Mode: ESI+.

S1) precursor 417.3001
69.0702=75 = C5H9+ / 81.0700=104 = C6H9+ / 90.9767=72 / 109.1014=62 = C8H13+ / 149.0963=280 = C10H13O+ / 165.0912=999 = C10H13O2+ / 166.0943=119 / 175.1122=58 = C12H15O+ / 177.0914=87 = C11H13O2+ / 191.1073=82 = C12H15O2+ / 203.1071=86 = C13H15O2+ / 205.1225=145 = C13H17O2+ / 399.2894=150 = C26H39O3+ loss of H2O / 417.2993=67 = C26H41O4+ (precursor).
Assignment: Ion formula C26H41O4+; adduct and structure open. Likely class: Prenol lipids. Retention time: 6.0 min.

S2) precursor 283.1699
81.0701=73 = C6H9+ / 95.0856=122 = C7H11+ / 109.1014=76 = C8H13+ / 169.1011=75 = C13H13+ / 195.1172=70 = C15H15+ loss of C4H8O2 / 197.1331=72 = C15H17+ loss of C4H6O2 / 223.1118=61 = C16H15O+ loss of C3H8O / 223.1483=999 = C17H19+ loss of C2H4O2 / 224.1515=121 / 237.1648=69 = C18H21+ loss of CH2O2 / 247.1480=295 = C19H19+ loss of 2 H2O / 248.1517=78 / 265.1588=106 = C19H21O+ loss of H2O / 283.1697=271 = C19H23O2+ (precursor).
Assignment: Ion formula C19H23O2+; adduct and structure open. Retention time: 4.2 min.

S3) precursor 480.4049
89.0598=47 / 95.0856=23 / 133.0862=27 / 149.0963=212 = C10H13O+ / 150.0996=21 / 165.0912=999 = C10H13O2+ / 166.0945=104 / 177.0912=32 / 203.1070=56 = C13H15O2+ / 223.0637=47 / 225.0430=21 / 299.0619=34 / 427.3572=73 = C29H47O2+ loss of 2 H2O + NH3 / 428.3604=25.
Assignment: Likely formula C29H50O4 ([M+NH4]+, ion C29H54NO4+). Retention time: 6.4 min.
Ranked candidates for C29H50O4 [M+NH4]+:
- Cc1c(C)c2c(c(C)c1O)CC(O)C(C)(CCCC(C)CCCC(C)CCCC(C)CO)O2 (in silico) (0.07)
- Cc1c(C)c2c(c(C)c1O)CCC(C)(CCCC(C)CC(O)CC(C)CCCC(C)(C)O)O2 (0.05)
- Cc1c(C)c2c(c(C)c1O)CC(OO)C(C)(CCCC(C)CCCC(C)CCCC(C)C)O2 (0.04)
- Cc1c(C)c2c(c(C)c1O)CCC(C)(CCCC(C)CCCC(C)(O)CCCC(C)(C)O)O2 (0.04)
- none of these (0.80)

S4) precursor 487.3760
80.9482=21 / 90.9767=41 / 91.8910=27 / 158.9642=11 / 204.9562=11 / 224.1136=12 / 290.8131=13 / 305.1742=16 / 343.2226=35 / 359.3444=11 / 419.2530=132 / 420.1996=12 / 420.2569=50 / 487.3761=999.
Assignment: No confident match or formula. Retention time: 6.2 min.

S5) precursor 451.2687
145.1015=221 = C11H13+ / 173.0966=400 = C12H13O+ / 185.0964=222 = C13H13O+ / 187.1122=223 = C13H15O+ / 195.1174=216 = C15H15+ / 211.1485=183 = C16H19+ / 213.1278=999 = C15H17O+ / 229.1591=207 = C16H21O+ / 239.1434=663 = C17H19O+ / 257.1538=175 = C17H21O2+ / 263.1437=223 / 281.1544=256 / 299.1646=233 / 451.2674=339 = C25H39O7+ (precursor).
Assignment: Likely formula C25H38O7 ([M+H]+, ion C25H39O7+). Retention time: 3.2 min.

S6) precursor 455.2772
57.0704=48 = C4H9+ / 71.0858=97 = C5H11+ / 85.1012=41 = C6H13+ / 89.0598=211 / 90.9767=97 / 91.8920=69 / 133.0862=86 / 149.0963=133 = C10H13O+ / 176.2048=40 / 209.9564=38 / 233.0263=39 / 301.3272=38 / 368.7268=38 / 455.2768=999 = C26H40NaO5+ (precursor).
Assignment: Ion formula C26H40NaO5+; adduct and structure open. This ion alone may not settle the call. Retention time: 5.7 min.

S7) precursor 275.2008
57.0340=98 = C3H5O+ / 91.0543=151 = C7H7+ / 93.0700=96 = C7H9+ / 95.0856=112 = C7H11+ / 105.0700=257 = C8H9+ / 119.0858=331 = C9H11+ / 133.1014=259 = C10H13+ / 145.1014=113 = C11H13+ / 147.1171=267 = C11H15+ / 159.1169=197 = C12H15+ / 161.1326=134 = C12H17+ / 185.1328=138 = C14H17+ loss of C4H10O2 / 257.1901=136 = C18H25O+ loss of H2O / 275.2007=999 = C18H27O2+ (precursor).
Assignment: Ion formula C18H27O2+; adduct and structure open. Retention time: 4.5 min.

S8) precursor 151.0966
52.0170=40 / 64.9276=41 / 82.0140=62 / 86.9931=64 / 89.0598=999 = C4H9O2+ loss of C2H6O2 / 100.0245=243 / 105.0035=78 / 110.0090=81 / 110.0605=92 / 121.0648=51 / 122.9792=43 / 123.0809=72 / 124.0761=115 / 128.0196=521.
Assignment: Ion formula C6H15O4+; adduct and structure open. Likely class: Organooxygen compounds. May be an in-source fragment. Retention time: 6.3 min.

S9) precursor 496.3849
57.0704=175 = C4H9+ / 59.0497=112 = C3H7O+ / 71.0858=215 = C5H11+ / 85.1014=125 = C6H13+ / 87.0442=252 = C4H7O2+ / 89.0598=588 = C4H9O2+ / 103.0391=999 = C4H7O3+ / 103.0755=110 = C5H11O2+ / 131.0707=177 = C6H11O3+ / 133.0862=314 = C6H13O3+ / 147.0657=105 = C6H11O4+ / 177.1127=92 = C8H17O4+ / 251.1490=88 = C11H23O6+ / 297.1541=197 = C12H25O8+.
Assignment: Likely formula C25H50O8 ([M+NH4]+, ion C25H54NO8+). Retention time: 6.3 min.
Ranked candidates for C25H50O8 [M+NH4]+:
- CCCCCCCCCCCCCOCCOCCOCCOCCOCCOCC(=O)O (0.09)
- CCCCCCCCCCCCCOC(=O)COCCOCCOCCOCCOCCO (in silico) (0.03)
- none of these (0.88)

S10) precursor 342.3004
76.0396=55 / 81.0701=41 = C6H9+ / 82.0653=42 = C5H8N+ / 95.0856=42 = C7H11+ / 105.0336=207 / 121.1014=39 = C9H13+ / 135.1171=40 = C10H15+ / 163.0754=357 / 252.2688=89 = C17H34N+ loss of C3H6O3 / 264.2687=999 = C18H34N+ loss of C2H6O3 / 265.2721=212 / 294.2793=37 = C19H36NO+ loss of CH4O2 / 306.2794=100 = C20H36NO+ loss of 2 H2O / 324.2899=36 = C20H38NO2+ loss of H2O.
Assignment: Level 3: C20H39NO3 | [M+H]+ | Cer 18:1;O2/2:0 or isomer. Retention time: 5.8 min.

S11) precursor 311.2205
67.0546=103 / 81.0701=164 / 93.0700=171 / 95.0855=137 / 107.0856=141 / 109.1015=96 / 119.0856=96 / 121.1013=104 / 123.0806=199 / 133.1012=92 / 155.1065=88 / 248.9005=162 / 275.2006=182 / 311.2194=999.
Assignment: No annotation. Retention time: 4.1 min.

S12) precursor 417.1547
91.8906=31 / 99.0442=42 = C5H7O2+ / 123.0806=33 / 129.0548=29 / 145.0651=47 = C10H9O+ / 167.0705=999 = C9H11O3+ / 168.0740=84 / 173.0602=217 = C11H9O2+ / 181.0497=167 = C9H9O4+ / 205.0862=32 / 233.0813=80 = C13H13O4+ / 235.0963=39 / 387.1441=70 = C21H23O7+ loss of CH2O / 417.1541=164 = C22H25O8+ (precursor).
Assignment: Ion formula C22H25O8+; adduct and structure open. Retention time: 3.1 min.

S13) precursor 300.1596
69.0702=200 = C5H9+ / 81.0700=183 = C6H9+ / 86.0966=480 = C5H12N+ / 89.0598=259 / 95.0855=153 = C7H11+ / 99.0440=130 = C5H7O2+ / 109.1014=141 = C8H13+ / 112.0758=999 = C6H10NO+ / 123.0443=512 = C7H7O2+ / 169.0651=385 = C12H9O+ / 189.0917=157 = C12H13O2+ / 215.0706=600 = C13H11O3+ loss of C5H11N / 223.1488=150 = C17H19+ loss of CH3NO3 / 283.1744=131.
Assignment: Likely formula C18H21NO3 ([M+H]+, ion C18H22NO3+). Retention time: 4.0 min.
Ranked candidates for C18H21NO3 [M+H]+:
- O=C(C=CC=CC=Cc1ccc(O)c(O)c1)N1CCCCC1 (0.44)
- O=C(CC=CC=Cc1ccc2c(c1)OCO2)N1CCCCC1 (0.04)
- none of these (0.52)

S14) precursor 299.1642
95.0492=356 = C6H7O+ / 97.0649=242 = C6H9O+ / 127.1121=232 = C8H15O+ / 155.0856=284 = C12H11+ / 157.1013=270 = C12H13+ / 169.1013=279 = C13H13+ / 183.1020=541 = C10H15O3+ / 195.1173=339 = C15H15+ / 197.1330=999 = C15H17+ / 198.1361=194 / 221.1326=293 = C17H17+ loss of C2H6O3 / 239.1432=381 = C17H19O+ loss of C2H4O2 / 265.1438=222 / 281.1183=214.
Assignment: Ion formula C19H23O3+; adduct and structure open. Retention time: 3.1 min.

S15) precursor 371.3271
90.9767=131 / 158.9642=21 / 268.2635=999 = C17H34NO+ / 269.2671=195.
Assignment: Ion formula C21H43N2O3+; adduct and structure open. Retention time: 4.8 min.

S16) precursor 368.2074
59.0497=56 = C3H7O+ / 81.0701=69 = C6H9+ / 90.9768=63 / 97.1014=61 = C7H13+ / 101.0598=999 = C5H9O2+ / 119.0861=56 = C9H11+ / 135.0808=88 = C9H11O+ / 179.0710=72 = C10H11O3+ / 183.1024=71 = C10H15O3+ / 315.1590=319 = C19H23O4+ loss of 2 H2O + NH3 / 316.1630=59 / 333.1699=908 = C19H25O5+ loss of H2O + NH3 / 334.1737=161 / 351.1810=95 = C19H27O6+ loss of NH3.
Assignment: Likely formula C19H26O6 ([M+NH4]+, ion C19H30NO6+). Retention time: 3.7 min.

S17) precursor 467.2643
155.0856=250 = C12H11+ / 157.1013=519 = C12H13+ / 159.1169=266 = C12H15+ / 183.1172=644 = C14H15+ / 199.1485=558 = C15H19+ / 203.1070=448 = C13H15O2+ / 209.1328=550 = C16H17+ / 223.1481=208 = C17H19+ / 227.1430=197 = C16H19O+ / 233.1325=477 = C18H17+ / 245.1537=999 = C16H21O2+ / 251.1431=658 = C18H19O+ / 269.1536=630 / 273.1485=284 = C17H21O3+.
Assignment: Likely formula C25H38O8 ([M+H]+, ion C25H39O8+). Retention time: 4.0 min.

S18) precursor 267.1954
81.0701=266 = C6H9+ / 93.0700=322 = C7H9+ / 95.0856=226 = C7H11+ / 107.0856=328 = C8H11+ / 121.1013=740 = C9H13+ / 133.1013=266 = C10H13+ / 135.1172=270 = C10H15+ / 137.0963=350 = C9H13O+ / 147.1170=238 = C11H15+ / 151.1120=250 = C10H15O+ / 213.1640=230 = C16H21+ loss of 3 H2O / 231.1746=206 = C16H23O+ loss of 2 H2O / 249.1850=999 = C16H25O2+ loss of H2O / 267.1958=309 = C16H27O3+ (precursor).
Assignment: Ion formula C16H27O3+; adduct and structure open. Retention time: 3.9 min.

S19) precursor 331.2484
55.0548=79 = C4H7+ / 81.0701=102 = C6H9+ / 83.0857=84 = C6H11+ / 95.0857=82 = C7H11+ / 97.1013=261 = C7H13+ / 107.0856=131 = C8H11+ / 121.0286=84 = C7H5O2+ / 121.1013=90 = C9H13+ / 125.0963=421 = C8H13O+ / 149.0599=999 = C9H9O2+ / 165.0547=220 / 171.1020=165 = C9H15O3+ / 189.1125=375 = C9H17O4+ / 277.2165=198 = C18H29O2+ loss of 3 H2O.
Assignment: Likely formula C18H34O5 ([M+H]+, ion C18H35O5+). Retention time: 4.4 min.

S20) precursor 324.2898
60.0448=67 = C2H6NO+ / 67.0546=34 = C5H7+ / 69.0701=36 = C5H9+ / 81.0700=41 = C6H9+ / 82.0652=34 / 93.0700=40 = C7H9+ / 95.0856=53 = C7H11+ / 109.1014=34 = C8H13+ / 121.1014=46 = C9H13+ / 252.2690=104 = C17H34N+ loss of C3H4O2 / 264.2686=999 = C18H34N+ loss of C2H4O2 / 265.2720=176 / 282.2789=42 = C18H36NO+ loss of C2H2O / 306.2795=61 = C20H36NO+ loss of H2O.
Assignment: Cer 18:1;O2/2:0, C20H39NO3, [M+H-H2O]+ (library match). Retention time: 5.8 min.

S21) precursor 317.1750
60.0449=92 / 69.0703=144 = C5H9+ / 81.0701=165 = C6H9+ / 83.0857=124 = C6H11+ / 95.0857=177 = C7H11+ / 97.0648=88 = C6H9O+ / 97.1012=200 = C7H13+ / 109.1013=143 = C8H13+ / 119.0858=85 = C9H11+ / 133.0653=112 = C9H9O+ / 179.0705=662 = C10H11O3+ / 180.0741=99 / 219.1017=221 = C13H15O3+ loss of C6H10O / 317.1747=999 = C19H25O4+ (precursor).
Assignment: Ion formula C19H25O4+; adduct and structure open. Retention time: 4.6 min.

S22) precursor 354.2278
95.0855=43 = C7H11+ / 141.0913=46 = C8H13O2+ / 147.0805=33 / 159.0805=46 = C11H11O+ / 185.0963=40 / 187.1121=69 = C13H15O+ / 199.1120=43 / 227.1436=41 = C16H19O+ / 255.1746=66 = C18H23O+ loss of CH9NO4 / 283.1691=127 = C19H23O2+ loss of H9NO3 / 284.1734=33 / 294.2427=38 / 301.1799=999 = C19H25O3+ loss of 2 H2O + NH3 / 302.1832=251.
Assignment: Likely formula C19H28O5 ([M+NH4]+, ion C19H32NO5+). Retention time: 3.7 min.

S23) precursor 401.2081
91.8917=102 / 99.0442=142 = C5H7O2+ / 99.0554=535 = C4H7N2O+ / 108.0446=92 = C6H6NO+ / 111.0805=89 = C7H11O+ / 123.0556=89 = C6H7N2O+ / 123.0808=107 = C8H11O+ / 125.0712=603 = C6H9N2O+ / 137.0713=999 = C7H9N2O+ / 138.0745=139 / 183.1017=119 = C10H15O3+ / 277.1435=406 = C16H21O4+ / 384.1806=248 = C22H26NO5+ loss of NH3 / 385.1841=107.
Assignment: Ion formula C22H29N2O5+; adduct and structure open. Retention time: 3.6 min.

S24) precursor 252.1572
93.0700=116 = C7H9+ / 99.0441=86 = C5H7O2+ / 107.0857=228 = C8H11+ / 109.0649=113 = C7H9O+ / 109.1013=127 = C8H13+ / 121.1013=129 = C9H13+ / 123.0808=173 = C8H11O+ / 127.1118=127 = C8H15O+ / 146.0968=172 = C10H12N+ / 153.0915=106 = C9H13O2+ loss of C3H10NNaO / 234.1487=85 / 235.1331=144 / 235.1701=101 / 252.1572=999 = C12H23NNaO3+ (precursor).
Assignment: Likely formula C12H23NO3 ([M+Na]+, ion C12H23NNaO3+). This ion alone may not settle the call. Retention time: 3.6 min.

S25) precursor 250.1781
59.0496=87 = C3H7O+ / 67.0546=77 = C5H7+ / 81.0703=202 = C6H9+ / 93.0700=90 = C7H9+ / 95.0857=138 = C7H11+ / 105.0702=67 = C8H9+ / 107.0858=131 = C8H11+ / 109.1015=164 = C8H13+ / 121.1015=66 = C9H13+ / 123.1173=65 = C9H15+ / 133.1019=154 = C10H13+ / 135.1174=139 = C10H15+ / 137.0966=63 = C9H13O+ / 250.1779=999 = C13H25NNaO2+ (precursor).
Assignment: Ion formula C13H25NNaO2+; adduct and structure open. This ion alone may not settle the call. Retention time: 4.3 min.

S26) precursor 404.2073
69.0338=113 = C4H5O+ / 81.0700=45 = C6H9+ / 83.0494=46 = C5H7O+ / 91.8917=64 / 93.0699=71 = C7H9+ / 99.0442=43 = C5H7O2+ / 105.0700=999 = C8H9+ / 106.0734=72 / 111.0442=55 = C6H7O2+ / 119.0491=39 / 121.0650=387 = C8H9O+ / 121.1016=69 = C9H13+ / 123.0806=54 = C8H11O+ / 147.0655=46 = C6H11O4+.
Assignment: Ion formula C22H30NO6+; adduct and structure open. Retention time: 4.5 min.

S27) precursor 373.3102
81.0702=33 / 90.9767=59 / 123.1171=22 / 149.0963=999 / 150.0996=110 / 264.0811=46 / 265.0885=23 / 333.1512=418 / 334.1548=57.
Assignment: No annotation. Retention time: 6.4 min.

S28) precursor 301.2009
67.0546=359 = C5H7+ / 81.0701=916 = C6H9+ / 95.0856=999 = C7H11+ / 109.1014=626 = C8H13+ / 119.0857=207 = C9H11+ / 121.1014=402 = C9H13+ / 123.1171=334 = C9H15+ / 135.1170=335 = C10H15+ / 137.0966=303 = C9H13O+ / 145.1015=253 = C11H13+ / 201.1642=838 = C15H21+ / 219.1747=625 = C15H23O+ loss of CH6O4 / 225.1487=261 / 237.1851=789 = C15H25O2+ loss of CH2O2 + H2O.
Assignment: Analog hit: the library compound | O=C(O)CCCCCCCCCCC(=O)CCCCC(=O)O | [M+H]+ | delta -14.0157 | -CH2. Formula C16H28O5, [M+H]+. The formula is firmer than the structure. Retention time: 4.1 min.

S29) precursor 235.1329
57.0704=999 = C4H9+ / 58.0738=70 / 90.9768=258 / 91.8921=67 / 107.0855=90 = C8H11+ / 121.1014=91 = C9H13+ / 161.0602=98 = C10H9O2+ loss of C4H10O / 172.9778=67 / 179.0703=625 = C10H11O3+ loss of C4H8 / 189.8806=61 / 213.9235=62 / 217.1232=118 = C14H17O2+ loss of H2O / 219.1748=60 / 235.1329=803 = C14H19O3+ (precursor).
Assignment: Likely formula C14H18O3 ([M+H]+, ion C14H19O3+). Retention time: 4.7 min.
Ranked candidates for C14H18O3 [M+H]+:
- 7-tert-butyl-5,8-dihydroxy-3,4-dihydro-2H-naphthalen-1-one, CC(C)(C)c1cc(O)c2c(c1O)C(=O)CCC2 (0.09)
- 1-(3-acetyl-5-tert-butyl-2-hydroxyphenyl)ethanone, CC(=O)c1cc(C(C)(C)C)cc(C(C)=O)c1O (0.04)
- CC(C)(C)c1cc(C(=O)O)c(O)c2c1CCC2 (0.04)
- none of these (0.83)

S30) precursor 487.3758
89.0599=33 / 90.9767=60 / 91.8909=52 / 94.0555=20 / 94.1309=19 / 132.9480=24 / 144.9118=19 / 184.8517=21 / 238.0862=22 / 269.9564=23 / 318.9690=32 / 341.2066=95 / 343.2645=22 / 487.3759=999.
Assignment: Not annotated. Retention time: 5.9 min.

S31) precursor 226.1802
69.0702=144 = C5H9+ / 81.0700=373 = C6H9+ / 83.0856=309 = C6H11+ / 90.9767=174 / 93.0699=167 = C7H9+ / 95.0855=283 = C7H11+ / 97.1012=189 = C7H13+ / 107.0856=232 = C8H11+ / 121.1013=229 = C9H13+ / 163.1481=406 = C12H19+ loss of CH5NO2 / 180.1749=839 = C12H22N+ loss of CH2O2 / 208.1698=256 / 209.1538=154 / 226.1802=999 = C13H24NO2+ (precursor).
Assignment: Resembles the [M+H-H2O]+ spectrum of FA 13:1;O2 (m/z 227.1642); the precursor differs by +HN -O. That gives C13H24NO2+. Probably O replaced by NH (such as acid to amide); the site is not known. Treat the relationship as a lead only. Retention time: 3.8 min.

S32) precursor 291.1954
67.0546=193 = C5H7+ / 79.0544=181 = C6H7+ / 81.0701=511 = C6H9+ / 97.1013=187 = C7H13+ / 117.0700=194 = C9H9+ / 119.0859=462 = C9H11+ / 121.0651=181 = C8H9O+ / 125.0963=168 = C8H13O+ / 145.1013=240 = C11H13+ / 147.0809=331 = C10H11O+ / 161.0963=179 = C11H13O+ / 249.1486=188 / 273.1850=381 = C18H25O2+ loss of H2O / 291.1955=999 = C18H27O3+ (precursor).
Assignment: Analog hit: FA 18:3;O2 | [M+H-H2O]+ | delta -2.0157 | -H2. That gives C18H27O3+. Treat the relationship as a lead only. Retention time: 4.9 min.

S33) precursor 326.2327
71.0494=118 = C4H7O+ / 81.0702=72 = C6H9+ / 88.0758=999 / 93.0702=76 = C7H9+ / 95.0858=78 = C7H11+ / 105.0702=77 = C8H9+ / 107.0856=92 = C8H11+ / 123.0805=82 = C8H11O+ / 125.0964=113 = C8H13O+ / 183.1021=69 = C10H15O3+ / 184.1332=99 = C10H18NO2+ / 202.1446=76 = C10H20NO3+ / 273.1857=68 = C18H25O2+ loss of 2 H2O + NH3 / 291.1956=160 = C18H27O3+ loss of H2O + NH3.
Assignment: Ion formula C18H32NO4+; adduct and structure open. Retention time: 3.5 min.

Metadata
Source: Homo sapiens
Mass spectrometer: Q Exactive
Study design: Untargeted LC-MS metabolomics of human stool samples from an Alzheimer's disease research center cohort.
Sample: material: stool
Data set: U19 Stanford ADRC Samples
MassIVE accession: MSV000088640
